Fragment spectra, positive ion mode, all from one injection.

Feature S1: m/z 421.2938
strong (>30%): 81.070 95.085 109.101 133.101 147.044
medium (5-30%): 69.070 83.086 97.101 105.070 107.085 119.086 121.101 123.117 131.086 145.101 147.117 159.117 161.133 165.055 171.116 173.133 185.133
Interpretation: Ion C25H41O5+, likely [M+H]+ of C25H40O5; structure open. Confidence 0.93. Elutes at 5.9 min.
Peak formulas, by exact mass: 185.133 C14H17+ | 165.055 C9H9O3+ | 161.133 C12H17+ | 147.044 C9H7O2+ | 123.117 C9H15+ | 119.086 C9H11+ | 109.101 C8H13+ | 107.085 C8H11+ | 105.070 C8H9+ | 97.101 C7H13+ | 95.085 C7H11+ | 83.086 C6H11+ | 81.070 C6H9+ | 69.070 C5H9+

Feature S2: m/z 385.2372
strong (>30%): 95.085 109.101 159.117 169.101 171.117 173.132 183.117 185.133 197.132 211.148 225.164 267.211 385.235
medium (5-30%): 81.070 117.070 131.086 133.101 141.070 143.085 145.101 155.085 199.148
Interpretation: Not annotated. Elutes at 6.3 min.

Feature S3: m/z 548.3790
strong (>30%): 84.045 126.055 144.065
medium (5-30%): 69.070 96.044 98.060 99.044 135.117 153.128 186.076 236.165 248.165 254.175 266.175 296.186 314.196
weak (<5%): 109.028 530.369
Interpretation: Ion C28H54NO9+, likely [M+H]+ of C28H53NO9; structure open. Confidence 0.95. Elutes at 6.3 min.
Peak formulas, by exact mass: 530.369 C28H52NO8+ | 314.196 C16H28NO5+ | 296.186 C16H26NO4+ | 266.175 C15H24NO3+ | 254.175 C14H24NO3+ | 248.165 C15H22NO2+ | 236.165 C14H22NO2+ | 186.076 C8H12NO4+ | 153.128 C10H17O+ | 144.065 C6H10NO3+ | 126.055 C6H8NO2+ | 109.028 C6H5O2+ | 99.044 C5H7O2+ | 98.060 C5H8NO+ | 96.044 C5H6NO+ | 84.045 C4H6NO+ | 69.070 C5H9+

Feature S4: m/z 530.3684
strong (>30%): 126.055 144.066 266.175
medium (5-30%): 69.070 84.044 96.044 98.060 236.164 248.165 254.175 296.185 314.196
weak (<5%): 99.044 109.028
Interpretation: Ion formula C28H52NO8+; adduct and structure open. Confidence 0.94. Elutes at 6.3 min.
Peak formulas, by exact mass: 314.196 C16H28NO5+ | 296.185 C16H26NO4+ | 266.175 C15H24NO3+ | 254.175 C14H24NO3+ | 248.165 C15H22NO2+ | 236.164 C14H22NO2+ | 144.066 C6H10NO3+ | 126.055 C6H8NO2+ | 109.028 C6H5O2+ | 99.044 C5H7O2+ | 98.060 C5H8NO+ | 96.044 C5H6NO+ | 84.044 C4H6NO+ | 69.070 C5H9+

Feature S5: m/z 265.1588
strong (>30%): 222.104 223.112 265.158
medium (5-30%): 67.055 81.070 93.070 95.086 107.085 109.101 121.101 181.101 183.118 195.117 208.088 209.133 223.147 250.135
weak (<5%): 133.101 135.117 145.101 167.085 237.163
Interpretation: Ion formula C19H21O+; adduct and structure open. Confidence 1.00. Elutes at 6.4 min.
Peak formulas, by exact mass: 265.158 precursor | 250.135 C18H18O+• | 237.163 C18H21+ | 223.112 C16H15O+ | 222.104 C16H14O+• | 209.133 C16H17+ | 208.088 C15H12O+• | 195.117 C15H15+ | 183.118 C14H15+ | 181.101 C14H13+ | 167.085 C13H11+ | 109.101 C8H13+ | 107.085 C8H11+ | 95.086 C7H11+ | 93.070 C7H9+ | 81.070 C6H9+ | 67.055 C5H7+

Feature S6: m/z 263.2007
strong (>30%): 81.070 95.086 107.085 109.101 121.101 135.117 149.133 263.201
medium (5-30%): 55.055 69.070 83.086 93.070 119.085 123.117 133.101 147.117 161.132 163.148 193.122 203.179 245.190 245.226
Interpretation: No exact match. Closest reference: FA 18:3;O ([M+H-H2O]+ 277.2162), shifted by -14.0157 (-CH2). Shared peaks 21, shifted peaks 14. That gives C17H27O2+. The formula is firmer than the structure. Elutes at 6.4 min.
Peak formulas, by exact mass: 263.201 precursor | 245.190 C17H25O+ | 203.179 C15H23+ | 193.122 C12H17O2+ | 163.148 C12H19+ | 161.132 C12H17+ | 149.133 C11H17+ | 123.117 C9H15+ | 119.085 C9H11+ | 109.101 C8H13+ | 107.085 C8H11+ | 95.086 C7H11+ | 93.070 C7H9+ | 83.086 C6H11+ | 81.070 C6H9+ | 69.070 C5H9+

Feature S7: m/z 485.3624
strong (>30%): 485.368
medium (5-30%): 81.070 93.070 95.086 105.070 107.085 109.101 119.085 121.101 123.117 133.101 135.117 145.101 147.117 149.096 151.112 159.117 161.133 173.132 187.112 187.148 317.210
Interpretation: Level 3: C31H48O4 | [M+H]+ | C12(C)CCC(O)C(C)(C)C1CCC1(C)C2C(=O)CC2=C3CC(C)(C(=O)OC)CCC3(C)CCC21C or isomer The spectrum does not separate it from Methyl glycyrrhetinate (COC(=O)C1(C)CCC2(C)CCC3(C)C(=CC(=O)C4C5(C)CCC(O)C(C)(C)C5CCC43C)C2C1). Elutes at 6.7 min.
Peak formulas, by exact mass: 485.368 precursor | 187.148 C14H19+ | 161.133 C12H17+ | 149.096 C10H13O+ | 123.117 C9H15+ | 119.085 C9H11+ | 109.101 C8H13+ | 107.085 C8H11+ | 105.070 C8H9+ | 95.086 C7H11+ | 93.070 C7H9+ | 81.070 C6H9+

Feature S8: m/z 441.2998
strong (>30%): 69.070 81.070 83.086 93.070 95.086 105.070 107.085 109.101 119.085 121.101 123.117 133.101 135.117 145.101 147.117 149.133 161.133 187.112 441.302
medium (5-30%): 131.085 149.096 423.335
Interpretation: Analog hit: 11-Keto-beta-boswellic acid | CC1CCC2(C)CCC3(C)C(=CC(=O)C4C5(C)CCC(O)C(C)(C(=O)O)C5CCC43C)C2C1C | [M+H]+ | delta -30.0470 | -C2H6. 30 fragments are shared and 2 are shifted. That gives C28H40O4 ([M+H]+). The formula is firmer than the structure. Elutes at 6.7 min.
Peak formulas, by exact mass: 441.302 precursor | 161.133 C12H17+ | 149.133 C11H17+ | 149.096 C10H13O+ | 123.117 C9H15+ | 119.085 C9H11+ | 109.101 C8H13+ | 107.085 C8H11+ | 105.070 C8H9+ | 95.086 C7H11+ | 93.070 C7H9+ | 83.086 C6H11+ | 81.070 C6H9+ | 69.070 C5H9+

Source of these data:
Source given for the study: environmental samples
Instrument: Q Exactive
Preparation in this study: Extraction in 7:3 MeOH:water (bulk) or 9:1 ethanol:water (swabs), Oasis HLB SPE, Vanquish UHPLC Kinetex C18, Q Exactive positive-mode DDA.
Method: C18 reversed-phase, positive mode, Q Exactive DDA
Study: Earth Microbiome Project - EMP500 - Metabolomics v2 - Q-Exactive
